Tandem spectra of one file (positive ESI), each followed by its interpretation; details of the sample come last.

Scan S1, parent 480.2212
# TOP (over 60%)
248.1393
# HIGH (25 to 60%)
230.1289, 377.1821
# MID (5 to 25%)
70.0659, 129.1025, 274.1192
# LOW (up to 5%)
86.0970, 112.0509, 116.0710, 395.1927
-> Unknown. tR 495 s.

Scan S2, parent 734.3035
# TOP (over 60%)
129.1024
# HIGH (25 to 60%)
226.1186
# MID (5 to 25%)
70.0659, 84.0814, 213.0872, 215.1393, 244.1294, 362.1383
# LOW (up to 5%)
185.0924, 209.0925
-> Composition C29H48N7O13S+; not identified further. Likely class: Polypeptides. tR 486 s.
Peaks:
- 70.0659 C4H8N+
- 84.0814 C5H10N+
- 129.1024 C6H13N2O+
- 185.0924 C8H13N2O3+
- 209.0925 C10H13N2O3+
- 213.0872 C9H13N2O4+
- 215.1393 C10H19N2O3+
- 226.1186 C10H16N3O3+
- 244.1294 C10H18N3O4+

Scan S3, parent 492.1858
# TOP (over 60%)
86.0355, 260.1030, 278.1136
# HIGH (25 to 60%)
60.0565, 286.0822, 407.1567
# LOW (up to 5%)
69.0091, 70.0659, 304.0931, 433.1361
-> Unknown. tR 446 s.

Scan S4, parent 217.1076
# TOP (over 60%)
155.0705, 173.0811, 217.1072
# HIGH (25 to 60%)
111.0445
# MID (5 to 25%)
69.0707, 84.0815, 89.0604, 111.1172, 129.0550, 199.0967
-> The ion is best explained as C10H17O5+. tR 468 s.
Peaks:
- 69.0707 C5H9+
- 89.0604 C4H9O2+
- 111.0445 C6H7O2+
- 111.1172 C8H15+
- 129.0550 C6H9O3+ loss of C4H8O2
- 155.0705 C8H11O3+ loss of C2H6O2
- 173.0811 C8H13O4+ loss of C2H4O
- 199.0967 C10H15O4+ loss of H2O
- 217.1072 C10H17O5+ (precursor)

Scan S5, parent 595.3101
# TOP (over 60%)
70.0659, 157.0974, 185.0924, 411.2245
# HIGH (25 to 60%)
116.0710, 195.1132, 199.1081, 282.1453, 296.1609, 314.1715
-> C27H43N6O9+; most likely C27H42N6O9 as [M+H]+. No structure assigned. tR 467 s.
Peaks:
- 70.0659 C4H8N+
- 116.0710 C5H10NO2+
- 157.0974 C7H13N2O2+
- 185.0924 C8H13N2O3+
- 195.1132 C10H15N2O2+
- 199.1081 C9H15N2O3+
- 282.1453 C13H20N3O4+
- 296.1609 C14H22N3O4+
- 314.1715 C14H24N3O5+
- 411.2245 C19H31N4O6+
Possible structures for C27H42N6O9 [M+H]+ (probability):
- CC(O)C(NC(=O)C1CCCN1C(=O)C1CCCN1C(=O)C1CCCN1C(=O)C(N)CO)C(=O)N1CCCC1C(=O)O (in silico) (0.22)
- none of these (0.78)

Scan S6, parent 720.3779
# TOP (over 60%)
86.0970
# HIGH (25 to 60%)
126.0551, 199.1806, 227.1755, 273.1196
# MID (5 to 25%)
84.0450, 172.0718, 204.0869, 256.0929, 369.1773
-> C30H54N7O13+; most likely C30H53N7O13 as [M+H]+. No structure assigned. Likely class: Polypeptides. tR 487 s.
Peaks:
- 84.0450 C4H6NO+
- 86.0970 C5H12N+
- 126.0551 C6H8NO2+
- 172.0718 C6H10N3O3+
- 199.1806 C11H23N2O+
- 204.0869 C8H14NO5+
- 227.1755 C12H23N2O2+
- 256.0929 C10H14N3O5+

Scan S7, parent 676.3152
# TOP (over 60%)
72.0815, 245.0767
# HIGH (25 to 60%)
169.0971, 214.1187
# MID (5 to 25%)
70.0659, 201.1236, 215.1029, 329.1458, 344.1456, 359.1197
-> C27H46N7O13+; most likely C27H45N7O13 as [M+H]+. No structure assigned. tR 489 s.
Peaks:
- 70.0659 C4H8N+
- 72.0815 C4H10N+
- 169.0971 C8H13N2O2+
- 201.1236 C9H17N2O3+
- 214.1187 C9H16N3O3+
- 215.1029 C9H15N2O4+

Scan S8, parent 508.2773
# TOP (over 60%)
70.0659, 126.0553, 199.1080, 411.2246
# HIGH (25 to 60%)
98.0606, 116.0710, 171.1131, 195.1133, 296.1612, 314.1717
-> C24H38N5O7+; most likely C24H37N5O7 as [M+H]+. No structure assigned. tR 469 s.
Peaks:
- 70.0659 C4H8N+
- 98.0606 C5H8NO+
- 116.0710 C5H10NO2+
- 126.0553 C6H8NO2+
- 171.1131 C8H15N2O2+
- 195.1133 C10H15N2O2+
- 199.1080 C9H15N2O3+
- 296.1612 C14H22N3O4+
- 314.1717 C14H24N3O5+
- 411.2246 C19H31N4O6+ loss of C5H7NO
Possible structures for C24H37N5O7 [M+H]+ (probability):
- CC(O)C(NC(=O)C1CCCN1C(=O)C1CCCN1C(=O)C1CCCN1)C(=O)N1CCCC1C(=O)O (in silico) (0.13)
- CC(O)C(NC(=O)C1CCCN1C(=O)C1CCCN1)C(=O)N1CCCC1C(=O)N1CCCC1C(=O)O (0.10)
- none of these (0.77)

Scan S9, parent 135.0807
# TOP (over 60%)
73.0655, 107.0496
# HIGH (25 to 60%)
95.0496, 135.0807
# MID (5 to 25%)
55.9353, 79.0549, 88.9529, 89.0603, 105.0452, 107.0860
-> Composition C9H11O+; not identified further. tR 493 s.
Peaks:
- 79.0549 C6H7+ loss of C3H4O
- 95.0496 C6H7O+ loss of C3H4
- 107.0496 C7H7O+ loss of C2H4
- 107.0860 C8H11+ loss of CO
- 135.0807 C9H11O+ (precursor)

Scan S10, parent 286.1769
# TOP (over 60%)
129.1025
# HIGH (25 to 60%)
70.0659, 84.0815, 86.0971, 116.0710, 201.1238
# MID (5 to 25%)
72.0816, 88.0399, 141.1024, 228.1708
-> C13H24N3O4+; most likely C13H23N3O4 as [M+H]+. No structure assigned. tR 481 s.
Peaks:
- 70.0659 C4H8N+
- 72.0816 C4H10N+
- 84.0815 C5H10N+
- 86.0971 C5H12N+
- 88.0399 C3H6NO2+
- 116.0710 C5H10NO2+
- 129.1025 C6H13N2O+
- 141.1024 C7H13N2O+
- 201.1238 C9H17N2O3+ loss of C4H7NO
- 228.1708 C11H22N3O2+ loss of C2H2O2

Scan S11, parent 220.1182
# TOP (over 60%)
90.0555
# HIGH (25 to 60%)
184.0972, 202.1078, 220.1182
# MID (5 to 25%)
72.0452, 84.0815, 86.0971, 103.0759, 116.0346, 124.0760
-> [M+H]+ of pantothenic acid (C9H17NO5); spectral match. CC(C)(CO)C(O)C(=O)NCCC(=O)O. tR 485 s.
Peaks:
- 72.0452 C3H6NO+
- 86.0971 C5H12N+
- 90.0555 C3H8NO2+
- 103.0759 C5H11O2+ (piece *C(O)C(C)(C)CO)
- 116.0346 C4H6NO3+ (piece *C(=O)NCCC(=O)O)
- 124.0760 C7H10NO+ loss of C2H8O4
- 184.0972 C9H14NO3+ loss of 2 H2O
- 202.1078 C9H16NO4+ loss of H2O
- 220.1182 C9H18NO5+ (precursor)

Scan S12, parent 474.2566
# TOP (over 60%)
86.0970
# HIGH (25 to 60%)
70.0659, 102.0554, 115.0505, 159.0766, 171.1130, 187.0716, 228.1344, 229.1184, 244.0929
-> C20H36N5O8+; most likely C20H35N5O8 as [M+H]+. No structure assigned. Likely class: Polypeptides. tR 487 s.
Peaks:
- 70.0659 C4H8N+
- 86.0970 C5H12N+
- 102.0554 C4H8NO2+
- 115.0505 C4H7N2O2+
- 159.0766 C6H11N2O3+
- 171.1130 C8H15N2O2+
- 187.0716 C7H11N2O4+
- 228.1344 C10H18N3O3+
- 229.1184 C10H17N2O4+
- 244.0929 C9H14N3O5+

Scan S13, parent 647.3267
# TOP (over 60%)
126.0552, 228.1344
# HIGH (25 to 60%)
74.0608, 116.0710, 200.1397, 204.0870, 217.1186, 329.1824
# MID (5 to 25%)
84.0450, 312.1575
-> Composition C27H47N6O12+; not identified further. Likely class: Carboxylic acids and derivatives. tR 480 s.
Peaks:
- 74.0608 C3H8NO+
- 84.0450 C4H6NO+
- 116.0710 C5H10NO2+
- 126.0552 C6H8NO2+
- 200.1397 C9H18N3O2+
- 204.0870 C8H14NO5+
- 217.1186 C9H17N2O4+
- 228.1344 C10H18N3O3+
- 312.1575 C14H22N3O5+

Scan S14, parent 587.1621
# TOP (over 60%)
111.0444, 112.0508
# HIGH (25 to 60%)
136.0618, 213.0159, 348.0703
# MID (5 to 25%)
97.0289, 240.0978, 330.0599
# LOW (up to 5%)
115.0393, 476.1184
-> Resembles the [M+H]+ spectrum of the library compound (Nc1ccn(C2OC(CO)C(OP(=O)(O)OCC3OC(n4cnc5c(N)ncnc54)C(O)C3O)C2O)c(=O)n1, m/z 573.1453); the precursor differs by +CH2. Likely C20H27N8O11P, observed as [M+H]+. The scaffold is a hypothesis. tR 463 s.
Peaks:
- 97.0289 C5H5O2+
- 111.0444 C6H7O2+
- 112.0508 C4H6N3O+
- 115.0393 C5H7O3+

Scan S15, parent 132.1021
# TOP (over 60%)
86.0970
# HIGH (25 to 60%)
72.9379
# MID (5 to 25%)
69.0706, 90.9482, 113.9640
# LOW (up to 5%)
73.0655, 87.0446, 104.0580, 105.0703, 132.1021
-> C6H14NO2+; most likely C6H13NO2 as [M+H]+. No structure assigned. Likely class: Carboxylic acids and derivatives. tR 427 s.
Peaks:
- 69.0706 C5H9+ loss of CH5NO2
- 73.0655 C4H9O+ loss of C2H5NO
- 86.0970 C5H12N+ loss of CH2O2
- 132.1021 C6H14NO2+ (precursor)
Possible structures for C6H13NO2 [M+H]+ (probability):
- Leucine, CC(C)CC(N)C(=O)O (0.25)
- Isoleucine, CCC(C)C(N)C(=O)O (0.11)
- Norleucine, CCCCC(N)C(=O)O (0.03)
- none of these (0.61)

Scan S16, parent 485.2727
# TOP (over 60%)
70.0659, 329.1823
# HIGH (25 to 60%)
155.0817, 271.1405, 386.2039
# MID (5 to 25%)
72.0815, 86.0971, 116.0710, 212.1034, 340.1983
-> C21H37N6O7+; most likely C21H36N6O7 as [M+H]+. No structure assigned. Likely class: Polypeptides. tR 495 s.
Peaks:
- 70.0659 C4H8N+
- 72.0815 C4H10N+
- 86.0971 C5H12N+
- 116.0710 C5H10NO2+
- 155.0817 C7H11N2O2+
- 212.1034 C9H14N3O3+
- 271.1405 C11H19N4O4+
- 329.1823 C14H25N4O5+
- 340.1983 C15H26N5O4+
- 386.2039 C16H28N5O6+ loss of C5H9NO

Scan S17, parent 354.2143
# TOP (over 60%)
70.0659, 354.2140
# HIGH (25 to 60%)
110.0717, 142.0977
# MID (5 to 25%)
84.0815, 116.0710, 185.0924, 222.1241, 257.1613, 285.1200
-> C16H28N5O4+; most likely C16H27N5O4 as [M+H]+. No structure assigned. tR 474 s.
Peaks:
- 70.0659 C4H8N+
- 84.0815 C5H10N+
- 110.0717 C5H8N3+
- 116.0710 C5H10NO2+
- 142.0977 C6H12N3O+
- 185.0924 C8H13N2O3+
- 222.1241 C11H16N3O2+
- 257.1613 C11H21N4O3+ loss of C5H7NO
- 354.2140 C16H28N5O4+ (precursor)

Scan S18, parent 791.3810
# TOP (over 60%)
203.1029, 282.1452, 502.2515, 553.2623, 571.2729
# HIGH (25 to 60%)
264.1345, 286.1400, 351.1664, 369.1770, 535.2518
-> No confident match or formula. tR 440 s.

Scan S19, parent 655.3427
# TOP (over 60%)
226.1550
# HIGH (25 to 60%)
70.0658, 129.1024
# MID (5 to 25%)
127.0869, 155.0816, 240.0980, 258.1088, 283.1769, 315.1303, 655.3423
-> C28H47N8O10+; most likely C28H46N8O10 as [M+H]+. No structure assigned. Likely class: Polypeptides. tR 455 s.
Peaks:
- 70.0658 C4H8N+
- 127.0869 C6H11N2O+
- 129.1024 C6H13N2O+
- 155.0816 C7H11N2O2+
- 226.1550 C11H20N3O2+
- 240.0980 C10H14N3O4+
- 258.1088 C10H16N3O5+
- 655.3423 C28H47N8O10+ (precursor)
Possible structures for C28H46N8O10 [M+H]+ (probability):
- CC(=O)NC(C)C(=O)NC(CO)C(=O)NCC(=O)NCC(=O)N1CCCC1C(=O)NC(CCCCN)C(=O)N1CCCC1C(=O)O (in silico) (0.20)
- none of these (0.80)

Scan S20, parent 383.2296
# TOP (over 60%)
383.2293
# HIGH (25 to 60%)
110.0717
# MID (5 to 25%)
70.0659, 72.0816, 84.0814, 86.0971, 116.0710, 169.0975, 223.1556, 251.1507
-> Tentative composition C18H31N4O5+. tR 487 s.
Peaks:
- 70.0659 C4H8N+
- 72.0816 C4H10N+
- 84.0814 C5H10N+
- 86.0971 C5H12N+
- 110.0717 C5H8N3+
- 116.0710 C5H10NO2+
- 169.0975 C8H13N2O2+
- 251.1507 C12H19N4O2+
- 383.2293 C18H31N4O5+ (precursor)

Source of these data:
Source: Mus musculus
Acquired on: Q-Exactive
Preparation in this study: Fecal samples; nanoLC (EASY nLC-1000) with C18 pre-column and 15 cm self-packed column, 0.1% formic acid/80% acetonitrile gradient; Q-Exactive, data-dependent Top 10, HCD NCE 30.
Study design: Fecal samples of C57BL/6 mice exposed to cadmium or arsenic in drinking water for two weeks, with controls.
Material: feces
Medium: drinking water
Time: 2 weeks exposure
Method: nanoLC Q-Exactive positive DDA
Strain: C57BL/6
Data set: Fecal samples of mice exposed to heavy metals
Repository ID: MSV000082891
